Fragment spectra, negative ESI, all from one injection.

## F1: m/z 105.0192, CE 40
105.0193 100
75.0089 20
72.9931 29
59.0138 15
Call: Ion formula C3H5O4-; adduct and structure open. Observed at 7.8 min.
Peak formulas, by exact mass: 59.0138: C2H3O2- (loss of CH2O2); 72.9931: C2HO3- (loss of CH4O); 75.0089: C2H3O3- (loss of CH2O); 105.0193: C3H5O4- precursor

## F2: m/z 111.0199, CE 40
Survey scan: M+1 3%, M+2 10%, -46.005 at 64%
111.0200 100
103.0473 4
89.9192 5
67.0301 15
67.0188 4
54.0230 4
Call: Ion formula C4H3N2O2-; adduct and structure open. Observed at 8.4 min.
Peak formulas, by exact mass: 67.0301: C3H3N2- (loss of CO2); 111.0200: C4H3N2O2- precursor

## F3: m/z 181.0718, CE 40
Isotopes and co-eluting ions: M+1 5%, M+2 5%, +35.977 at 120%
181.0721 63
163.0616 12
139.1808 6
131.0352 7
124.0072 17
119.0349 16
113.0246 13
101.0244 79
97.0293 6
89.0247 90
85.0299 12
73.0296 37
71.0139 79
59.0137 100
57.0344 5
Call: Formula C6H14O6, ion [M-H]-. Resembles Mannitol (OCC(O)C(O)C(O)C(O)CO) but not peak for peak; possibly an isomer. Observed at 8.8 min.
Peak formulas, by exact mass: 59.0137: C2H3O2- (loss of C4H10O4); 71.0139: C3H3O2- (loss of C3H10O4); 73.0296: C3H5O2- (loss of C3H8O4); 85.0299: C4H5O2- (loss of C2H8O4); 89.0247: C3H5O3- (loss of C3H8O3); 101.0244: C4H5O3- (loss of C2H8O3); 113.0246: C5H5O3- (loss of CH8O3); 119.0349: C4H7O4- (loss of C2H6O2); 131.0352: C5H7O4- (loss of CH6O2); 163.0616: C6H11O5- (loss of H2O); 181.0721: C6H13O6- precursor

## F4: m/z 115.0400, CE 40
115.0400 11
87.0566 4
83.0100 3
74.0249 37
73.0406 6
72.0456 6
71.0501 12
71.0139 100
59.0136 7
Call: Ion formula C5H7O3-; adduct and structure open. Observed at 9.3 min.
Peak formulas, by exact mass: 59.0136: C2H3O2- (loss of C3H4O); 71.0139: C3H3O2- (loss of C2H4O); 71.0501: C4H7O- (loss of CO2); 115.0400: C5H7O3- precursor

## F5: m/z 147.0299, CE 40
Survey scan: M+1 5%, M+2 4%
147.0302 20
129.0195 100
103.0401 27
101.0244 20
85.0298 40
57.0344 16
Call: C5H8O5, seen as [M-H]-. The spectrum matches 2-Hydroxyglutaric acid, O=C(O)CCC(O)C(=O)O (MSI level 2). Could also be 3-Hydroxyglutaric acid (O=C(O)CC(O)CC(=O)O). Observed at 9.7 min.
Peak formulas, by exact mass: 57.0344: C3H5O- (loss of C2H2O4); 85.0298: C4H5O2- (loss of CH2O3); 101.0244: C4H5O3- (loss of CH2O2); 103.0401: C4H7O3- (loss of CO2); 129.0195: C5H5O4- (loss of H2O); 147.0302: C5H7O5- precursor

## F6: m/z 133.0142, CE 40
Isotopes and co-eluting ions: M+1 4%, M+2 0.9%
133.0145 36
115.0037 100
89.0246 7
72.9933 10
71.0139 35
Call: Ion formula C4H5O5-; adduct and structure open. Class: Hydroxy acids and derivatives. Observed at 10.0 min.
Peak formulas, by exact mass: 71.0139: C3H3O2- (loss of CH2O3); 72.9933: C2HO3- (loss of C2H4O2); 89.0246: C3H5O3- (loss of CO2); 115.0037: C4H3O4- (loss of H2O); 133.0145: C4H5O5- precursor

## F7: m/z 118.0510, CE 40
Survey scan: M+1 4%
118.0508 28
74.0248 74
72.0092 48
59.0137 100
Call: C4H8NO3-; most likely C4H9NO3 as [M-H]-. No structure assigned. Observed at 10.1 min.
Peak formulas, by exact mass: 59.0137: C2H3O2- (loss of C2H5NO); 72.0092: C2H2NO2- (loss of C2H6O); 74.0248: C2H4NO2- (loss of C2H4O); 118.0508: C4H8NO3- precursor
Possible structures for C4H9NO3 [M-H]- (probability): threonine, CC(O)C(N)C(=O)O 0.22; N-hydroxy-N-(2-hydroxyethyl)acetamide, CC(=O)N(O)CCO 0.09; .gamma.-Amino-.beta.-hydroxybutyric acid, NCC(O)CC(=O)O 0.08; N-ethoxy-N-hydroxyacetamide, CCON(O)C(C)=O 0.08; N-hydroxy-N-(1-hydroxyethyl)acetamide, CC(=O)N(O)C(C)O 0.05; none of these 0.48

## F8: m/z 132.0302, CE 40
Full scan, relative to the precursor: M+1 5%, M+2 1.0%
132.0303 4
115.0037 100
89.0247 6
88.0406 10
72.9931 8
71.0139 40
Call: C4H7NO4, seen as [M-H]-; assigned to Aspartic acid, NC(CC(=O)O)C(=O)O. Observed at 10.4 min.
Peak formulas, by exact mass: 71.0139: C3H3O2- (loss of CH3NO2); 72.9931: C2HO3- (loss of C2H5NO); 88.0406: C3H6NO2- (loss of CO2); 89.0247: C3H5O3- (loss of HNCO); 115.0037: C4H3O4- (loss of NH3); 132.0303: C4H6NO4- precursor
Possible structures for C4H7NO4 [M-H]- (probability): Aspartic acid, NC(CC(=O)O)C(=O)O 0.95; none of these 0.05

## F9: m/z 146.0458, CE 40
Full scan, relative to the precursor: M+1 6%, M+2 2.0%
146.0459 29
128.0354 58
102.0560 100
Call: Ion formula C5H8NO4-; adduct and structure open. Observed at 10.5 min.
Peak formulas, by exact mass: 102.0560: C4H8NO2- (loss of CO2); 128.0354: C5H6NO3- (loss of H2O); 146.0459: C5H8NO4- precursor

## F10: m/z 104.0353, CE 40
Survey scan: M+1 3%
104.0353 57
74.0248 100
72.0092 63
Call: C3H6NO3-; most likely C3H7NO3 as [M-H]-. No structure assigned. Observed at 10.8 min.
Peak formulas, by exact mass: 72.0092: C2H2NO2- (loss of CH4O); 74.0248: C2H4NO2- (loss of CH2O); 104.0353: C3H6NO3- precursor
Possible structures for C3H7NO3 [M-H]- (probability): SERINE, NC(CO)C(=O)O 0.22; 2,3-dihydroxypropanamide, NC(=O)C(O)CO 0.07; none of these 0.71

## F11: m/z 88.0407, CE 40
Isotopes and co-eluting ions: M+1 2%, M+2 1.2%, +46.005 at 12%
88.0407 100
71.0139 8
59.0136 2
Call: Ion formula C3H6NO2-; adduct and structure open. May be an in-source fragment. Observed at 11.0 min.
Peak formulas, by exact mass: 59.0136: C2H3O2- (loss of CH3N); 71.0139: C3H3O2- (loss of NH3); 88.0407: C3H6NO2- precursor

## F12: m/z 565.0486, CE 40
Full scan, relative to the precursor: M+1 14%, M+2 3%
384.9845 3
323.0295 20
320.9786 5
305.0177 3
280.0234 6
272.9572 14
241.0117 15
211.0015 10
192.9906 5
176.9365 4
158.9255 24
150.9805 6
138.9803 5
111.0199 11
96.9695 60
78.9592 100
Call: Neutral formula C15H24N2O17P2 ([M-H]-); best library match Uridine diphosphate glucose, SMILES O=c1nc(O)ccn1C1OC(COP(=O)(O)OP(=O)(O)OC2OC(CO)C(O)C(O)C2O)C(O)C1O. A positional isomer or stereoisomer could give the same spectrum. Observed at 11.5 min.
Peak formulas, by exact mass: 78.9592: O3P-; 96.9695: H2O4P-; 111.0199: C4H3N2O2-; 138.9803: C2H4O5P-; 150.9805: C3H4O5P-; 192.9906: C5H6O6P-; 211.0015: C5H8O7P-; 241.0117: C6H10O8P-; 272.9572: C5H7O9P2-; 280.0234: C8H11NO8P-; 305.0177: C9H10N2O8P-; 320.9786: C6H11O11P2-; 384.9845: C9H11N2O11P2- (loss of C6H12O6)

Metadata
Organism or sample type: Mus musculus
Mass spectrometer: Thermo Q Exactive Orbitrap
Sample: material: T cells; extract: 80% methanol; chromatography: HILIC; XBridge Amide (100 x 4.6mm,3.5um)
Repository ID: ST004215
